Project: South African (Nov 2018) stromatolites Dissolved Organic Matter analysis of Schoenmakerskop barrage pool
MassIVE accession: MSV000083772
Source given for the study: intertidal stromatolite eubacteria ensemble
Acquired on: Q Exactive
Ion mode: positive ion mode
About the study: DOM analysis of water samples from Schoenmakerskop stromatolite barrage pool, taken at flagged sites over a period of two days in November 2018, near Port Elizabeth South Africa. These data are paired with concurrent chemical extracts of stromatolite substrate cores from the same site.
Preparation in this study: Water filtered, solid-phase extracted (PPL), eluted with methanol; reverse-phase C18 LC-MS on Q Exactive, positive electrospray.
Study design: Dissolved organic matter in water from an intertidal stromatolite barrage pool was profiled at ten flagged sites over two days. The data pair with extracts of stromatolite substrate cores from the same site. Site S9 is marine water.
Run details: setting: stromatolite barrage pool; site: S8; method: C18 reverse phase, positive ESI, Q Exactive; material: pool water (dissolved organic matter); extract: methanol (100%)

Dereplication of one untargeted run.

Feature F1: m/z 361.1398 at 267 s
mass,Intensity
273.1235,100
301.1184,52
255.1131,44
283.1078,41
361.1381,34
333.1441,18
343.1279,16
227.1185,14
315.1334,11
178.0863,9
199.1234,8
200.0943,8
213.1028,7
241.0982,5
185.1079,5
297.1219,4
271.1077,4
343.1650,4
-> Ion C18H21N2O6+, likely [M+H]+ of C18H20N2O6; structure open. Estimated probability 0.96.
Chance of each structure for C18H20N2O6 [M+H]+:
CC1=C(CCC(=O)O)C(=Cc2[nH]c(C=O)c(C)c2CCC(=O)O)NC1=O (in silico), p=0.09
Cc1c(-c2[nH]c(C=O)c(CCC(=O)O)c2C)[nH]c(C=O)c1CCC(=O)O (in silico), p=0.03
Cc1c(C=O)[nH]c(-c2[nH]c(C=O)c(C)c2CCC(=O)O)c1CCC(=O)O (in silico), p=0.03
other, p=0.85
Peak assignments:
178.0863 C10H12NO2+
185.1079 C12H13N2+
199.1234 C13H15N2+
213.1028 C13H13N2O+
227.1185 C14H15N2O+
255.1131 C15H15N2O2+
273.1235 C15H17N2O3+ (C3H4O3 lost)
283.1078 C16H15N2O3+ (C2H6O3 lost)
301.1184 C16H17N2O4+ (C2H4O2 lost)
315.1334 C17H19N2O4+ (CH2O2 lost)
333.1441 C17H21N2O5+ (CO lost)
343.1279 C18H19N2O5+ (H2O lost)
361.1381 precursor

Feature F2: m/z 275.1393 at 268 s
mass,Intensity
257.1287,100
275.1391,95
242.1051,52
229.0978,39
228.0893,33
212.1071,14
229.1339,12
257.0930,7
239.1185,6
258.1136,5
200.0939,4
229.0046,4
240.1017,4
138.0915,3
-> Ion C15H19N2O3+, likely [M+H]+ of C15H18N2O3; structure open. Estimated probability 0.92.
Peak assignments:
212.1071 C14H14NO+ (CH5NO2 lost)
228.0893 C13H12N2O2+•
229.0978 C13H13N2O2+ (C2H6O lost)
229.1339 C14H17N2O+ (CH2O2 lost)
239.1185 C15H15N2O+ (2 H2O lost)
242.1051 C14H14N2O2+•
257.1287 C15H17N2O2+ (H2O lost)
275.1391 precursor

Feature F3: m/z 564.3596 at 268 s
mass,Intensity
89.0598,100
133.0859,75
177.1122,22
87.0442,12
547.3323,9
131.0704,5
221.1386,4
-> Neutral formula C24H50O13 ([M+NH4]+); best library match dodecaethylene glycol, SMILES OCCOCCOCCOCCOCCOCCOCCOCCOCCOCCOCCOCCO.
Peak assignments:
87.0442 C4H7O2+
89.0598 C4H9O2+
131.0704 C6H11O3+
177.1122 C8H17O4+
221.1386 C10H21O5+
547.3323 C24H51O13+ (NH3 lost)

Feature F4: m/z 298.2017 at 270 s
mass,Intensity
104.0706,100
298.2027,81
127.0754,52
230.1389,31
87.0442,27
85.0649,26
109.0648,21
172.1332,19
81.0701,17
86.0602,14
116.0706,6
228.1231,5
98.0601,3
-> The ion is C16H28NO4+. Estimated probability 0.99.
Peak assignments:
81.0701 C6H9+
85.0649 C5H9O+
86.0602 C4H8NO+
87.0442 C4H7O2+
104.0706 C4H10NO2+
109.0648 C7H9O+
116.0706 C5H10NO2+
127.0754 C7H11O2+
172.1332 C9H18NO2+
228.1231 C11H18NO4+ (C5H10 lost)
230.1389 C11H20NO4+ (C5H8 lost)
298.2027 precursor

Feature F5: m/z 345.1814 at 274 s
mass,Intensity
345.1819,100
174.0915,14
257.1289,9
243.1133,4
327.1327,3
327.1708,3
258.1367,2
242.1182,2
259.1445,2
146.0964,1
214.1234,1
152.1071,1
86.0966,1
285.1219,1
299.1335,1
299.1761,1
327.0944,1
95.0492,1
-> Ion C19H25N2O4+, likely [M+H]+ of C19H24N2O4; structure open. Estimated probability 0.77.
Peak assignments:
86.0966 C5H12N+
95.0492 C6H7O+
146.0964 C10H12N+
152.1071 C9H14NO+
174.0915 C11H12NO+
214.1234 C14H16NO+
242.1182 C15H16NO2+
243.1133 C14H15N2O2+
257.1289 C15H17N2O2+ (C4H8O2 lost)
258.1367 C15H18N2O2+•
259.1445 C15H19N2O2+ (C4H6O2 lost)
299.1761 C18H23N2O2+ (CH2O2 lost)
327.1708 C19H23N2O3+ (H2O lost)
345.1819 precursor

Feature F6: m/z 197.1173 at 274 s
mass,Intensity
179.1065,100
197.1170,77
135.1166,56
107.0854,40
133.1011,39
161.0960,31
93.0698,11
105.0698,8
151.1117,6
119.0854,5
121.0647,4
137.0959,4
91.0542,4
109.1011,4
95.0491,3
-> Level 2: Loliolide | C11H16O3 | [M+H]+ | OC1CC(C)(C)C2=CC(=O)OC2(C)C1.
Peak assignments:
91.0542 C7H7+
93.0698 C7H9+
95.0491 C6H7O+
105.0698 C8H9+ (C3H8O3 lost)
107.0854 C8H11+ (C3H6O3 lost)
109.1011 C8H13+ (C3H4O3 lost)
119.0854 C9H11+ (C2H6O3 lost)
121.0647 C8H9O+ (C3H8O2 lost)
135.1166 C10H15+ (CH2O3 lost)
137.0959 C9H13O+ (C2H4O2 lost)
151.1117 C10H15O+ (CH2O2 lost)
161.0960 C11H13O+ (2 H2O lost)
179.1065 C11H15O2+ (H2O lost)
197.1170 precursor

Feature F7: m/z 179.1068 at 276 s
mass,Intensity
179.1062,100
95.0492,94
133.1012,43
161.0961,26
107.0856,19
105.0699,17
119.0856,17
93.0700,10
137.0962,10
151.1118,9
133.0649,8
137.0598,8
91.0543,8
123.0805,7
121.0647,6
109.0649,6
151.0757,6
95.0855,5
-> The ion is C11H15O2+. Estimated probability 1.00.
Peak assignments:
91.0543 C7H7+ (C4H8O2 lost)
93.0700 C7H9+ (C4H6O2 lost)
95.0492 C6H7O+ (C5H8O lost)
95.0855 C7H11+ (C4H4O2 lost)
105.0699 C8H9+ (C3H6O2 lost)
107.0856 C8H11+ (C3H4O2 lost)
109.0649 C7H9O+ (C4H6O lost)
119.0856 C9H11+ (C2H4O2 lost)
121.0647 C8H9O+ (C3H6O lost)
123.0805 C8H11O+ (C3H4O lost)
133.0649 C9H9O+ (C2H6O lost)
137.0598 C8H9O2+ (C3H6 lost)
137.0962 C9H13O+ (C2H2O lost)
151.0757 C9H11O2+ (C2H4 lost)
151.1118 C10H15O+ (CO lost)
161.0961 C11H13O+ (H2O lost)
179.1062 precursor

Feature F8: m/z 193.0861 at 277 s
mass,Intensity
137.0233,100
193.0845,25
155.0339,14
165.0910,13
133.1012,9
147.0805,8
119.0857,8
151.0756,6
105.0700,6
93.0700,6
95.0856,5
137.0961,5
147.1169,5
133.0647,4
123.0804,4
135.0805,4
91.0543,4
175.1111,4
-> The ion is C11H13O3+. Estimated probability 1.00.
Peak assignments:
93.0700 C7H9+
95.0856 C7H11+ (C4H2O3 lost)
105.0700 C8H9+ (C3H4O3 lost)
119.0857 C9H11+ (C2H2O3 lost)
123.0804 C8H11O+ (C3H2O2 lost)
133.0647 C9H9O+ (C2H4O2 lost)
137.0233 C7H5O3+ (C4H8 lost)
137.0961 C9H13O+ (C2O2 lost)
147.0805 C10H11O+ (CH2O2 lost)
151.0756 C9H11O2+ (C2H2O lost)
165.0910 C10H13O2+ (CO lost)
193.0845 precursor

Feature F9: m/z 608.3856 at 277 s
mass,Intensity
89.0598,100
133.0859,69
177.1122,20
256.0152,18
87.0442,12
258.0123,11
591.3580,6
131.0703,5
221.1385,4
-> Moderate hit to HO-PEG13-OH, OCCOCCOCCOCCOCCOCCOCCOCCOCCOCCOCCOCCOCCO; C26H54O14 as [M+NH4]+. The formula is firmer than the structure.
Peak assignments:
87.0442 C4H7O2+
89.0598 C4H9O2+
177.1122 C8H17O4+
221.1385 C10H21O5+

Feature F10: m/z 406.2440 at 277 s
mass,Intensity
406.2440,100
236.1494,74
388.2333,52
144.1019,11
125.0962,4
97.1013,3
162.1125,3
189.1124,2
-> Ion C19H36NO8+, likely [M+H]+ of C19H35NO8; structure open. Estimated probability 0.98.
Peak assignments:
125.0962 C8H13O+
144.1019 C7H14NO2+
236.1494 C10H22NO5+
388.2333 C19H34NO7+ (H2O lost)
406.2440 precursor

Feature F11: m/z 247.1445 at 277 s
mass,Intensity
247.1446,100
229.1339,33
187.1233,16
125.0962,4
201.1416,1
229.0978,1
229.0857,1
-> The ion is C14H19N2O2+. Estimated probability 1.00.
Peak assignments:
125.0962 C8H13O+
187.1233 C12H15N2+ (C2H4O2 lost)
229.1339 C14H17N2O+ (H2O lost)
247.1446 precursor

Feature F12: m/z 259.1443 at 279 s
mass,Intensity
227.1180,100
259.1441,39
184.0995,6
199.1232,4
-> Ion C15H19N2O2+, likely [M+H]+ of C15H18N2O2; structure open. Estimated probability 0.86.
Peak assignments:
227.1180 C14H15N2O+ (CH4O lost)
259.1441 precursor

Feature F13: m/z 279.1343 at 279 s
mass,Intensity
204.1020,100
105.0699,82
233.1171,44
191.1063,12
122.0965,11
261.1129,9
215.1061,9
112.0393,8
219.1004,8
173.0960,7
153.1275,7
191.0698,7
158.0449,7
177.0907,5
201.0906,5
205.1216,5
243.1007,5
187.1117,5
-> Ion C14H19N2O4+, likely [M+H]+ of C14H18N2O4; structure open. Estimated probability 0.98.
Chance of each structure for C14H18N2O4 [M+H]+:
2-[[4-oxo-4-(2-phenylethylamino)butanoyl]amino]acetic acid, O=C(O)CNC(=O)CCC(=O)NCCc1ccccc1 (in silico), p=0.21
other, p=0.79
Peak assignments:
105.0699 C8H9+
112.0393 C5H6NO2+
122.0965 C8H12N+
153.1275 C10H17O+
158.0449 C6H8NO4+
173.0960 C12H13O+
177.0907 C11H13O2+
187.1117 C13H15O+ (CH4N2O3 lost)
191.0698 C11H11O3+ (C3H8N2O lost)
191.1063 C12H15O2+ (C2H4N2O2 lost)
201.0906 C13H13O2+ (CH6N2O2 lost)
204.1020 C12H14NO2+ (C2H5NO2 lost)
205.1216 C13H17O2+ (CH2N2O2 lost)

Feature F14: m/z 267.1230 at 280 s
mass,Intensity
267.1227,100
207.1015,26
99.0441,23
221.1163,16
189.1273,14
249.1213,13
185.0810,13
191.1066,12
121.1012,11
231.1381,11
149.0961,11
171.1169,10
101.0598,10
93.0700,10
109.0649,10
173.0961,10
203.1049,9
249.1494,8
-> The ion is C14H19O5+. Estimated probability 0.97.
Peak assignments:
93.0700 C7H9+
99.0441 C5H7O2+
101.0598 C5H9O2+
109.0649 C7H9O+
149.0961 C10H13O+
171.1169 C13H15+ (CH4O5 lost)
173.0961 C12H13O+ (C2H6O4 lost)
185.0810 C9H13O4+ (C5H6O lost)
189.1273 C13H17O+ (CH2O4 lost)
191.1066 C12H15O2+ (C2H4O3 lost)
207.1015 C12H15O3+ (C2H4O2 lost)
221.1163 C13H17O3+ (CH2O2 lost)
267.1227 precursor

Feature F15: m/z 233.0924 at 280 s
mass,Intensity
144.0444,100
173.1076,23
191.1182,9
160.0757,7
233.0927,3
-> Ion C12H13N2O3+, likely [M+H]+ of C12H12N2O3; structure open. Estimated probability 0.97.
Peak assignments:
144.0444 C9H6NO+ (C3H7NO2 lost)
160.0757 C10H10NO+ (C2H3NO2 lost)
233.0927 precursor

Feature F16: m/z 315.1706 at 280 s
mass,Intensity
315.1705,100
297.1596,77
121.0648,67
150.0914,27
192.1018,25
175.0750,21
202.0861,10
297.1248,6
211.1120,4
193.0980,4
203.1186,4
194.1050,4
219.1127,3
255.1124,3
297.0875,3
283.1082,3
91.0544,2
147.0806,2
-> The ion is C18H23N2O3+. Estimated probability 0.96.
Peak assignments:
121.0648 C8H9O+
150.0914 C9H12NO+
175.0750 C11H11O2+
192.1018 C11H14NO2+
193.0980 C10H13N2O2+
202.0861 C12H12NO2+
203.1186 C12H15N2O+
211.1120 C15H15O+
297.1596 C18H21N2O2+ (H2O lost)
315.1705 precursor

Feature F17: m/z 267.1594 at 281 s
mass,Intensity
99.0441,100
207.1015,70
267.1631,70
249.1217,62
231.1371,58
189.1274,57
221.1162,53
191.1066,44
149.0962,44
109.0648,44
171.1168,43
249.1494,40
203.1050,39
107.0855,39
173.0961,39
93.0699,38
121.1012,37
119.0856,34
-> The ion is C15H23O4+. Estimated probability 1.00.
Chance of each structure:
Dihydroartemisinin, CC1CCC2C(C)C(O)OC3OC4(C)CCC1C32OO4 as [M+H-H2O]+, p=0.16
CC1=COC2OC3(C)CCC4C(C)CCC1C24OO3 as [M+H]+, p=0.05
other, p=0.79
Peak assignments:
93.0699 C7H9+
99.0441 C5H7O2+
107.0855 C8H11+
109.0648 C7H9O+
119.0856 C9H11+
149.0962 C10H13O+
171.1168 C13H15+ (C2H8O4 lost)
173.0961 C12H13O+ (C3H10O3 lost)
189.1274 C13H17O+ (C2H6O3 lost)
191.1066 C12H15O2+ (C3H8O2 lost)
207.1015 C12H15O3+ (C3H8O lost)
221.1162 C13H17O3+ (C2H6O lost)
231.1371 C15H19O2+ (2 H2O lost)
249.1494 C15H21O3+ (H2O lost)

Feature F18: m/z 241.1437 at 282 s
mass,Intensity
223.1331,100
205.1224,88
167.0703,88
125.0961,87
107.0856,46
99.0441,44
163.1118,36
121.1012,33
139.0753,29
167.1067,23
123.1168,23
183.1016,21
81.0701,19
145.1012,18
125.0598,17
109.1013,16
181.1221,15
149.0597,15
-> Not annotated.

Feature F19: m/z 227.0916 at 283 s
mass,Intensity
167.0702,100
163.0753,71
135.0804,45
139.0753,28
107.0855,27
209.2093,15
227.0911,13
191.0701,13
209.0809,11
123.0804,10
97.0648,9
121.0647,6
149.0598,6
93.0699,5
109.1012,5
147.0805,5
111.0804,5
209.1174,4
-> Level 3: related to the [M+H]+ ion of Hydroxyphenyllactic acid, O=C(O)C(O)Cc1ccc(O)cc1, with +C2H4O (+44.0262 Da). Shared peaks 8, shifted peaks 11. Ion C11H15O5+, neutral C11H14O5. The link is tentative.
Peak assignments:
93.0699 C7H9+
97.0648 C6H9O+
109.1012 C8H13+
111.0804 C7H11O+
123.0804 C8H11O+
135.0804 C9H11O+ (C2H4O4 lost)
139.0753 C8H11O2+ (C3H4O3 lost)
149.0598 C9H9O2+ (C2H6O3 lost)
163.0753 C10H11O2+ (CH2O2 + H2O lost)
167.0702 C9H11O3+ (C2H4O2 lost)
191.0701 C11H11O3+ (2 H2O lost)
209.0809 C11H13O4+ (H2O lost)
227.0911 precursor

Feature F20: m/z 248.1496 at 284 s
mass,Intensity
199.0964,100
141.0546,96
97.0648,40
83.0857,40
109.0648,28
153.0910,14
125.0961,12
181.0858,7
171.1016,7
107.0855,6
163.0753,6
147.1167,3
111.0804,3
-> Ion C11H22NO5+, likely [M+NH4]+ of C11H18O5; structure open. Estimated probability 0.99.
Peak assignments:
83.0857 C6H11+
97.0648 C6H9O+
107.0855 C8H11+
109.0648 C7H9O+
125.0961 C8H13O+
153.0910 C9H13O2+ (C2H9NO3 lost)
163.0753 C10H11O2+ (CH11NO3 lost)
171.1016 C9H15O3+ (C2H7NO2 lost)
181.0858 C10H13O3+ (CH9NO2 lost)
199.0964 C10H15O4+ (CH7NO lost)
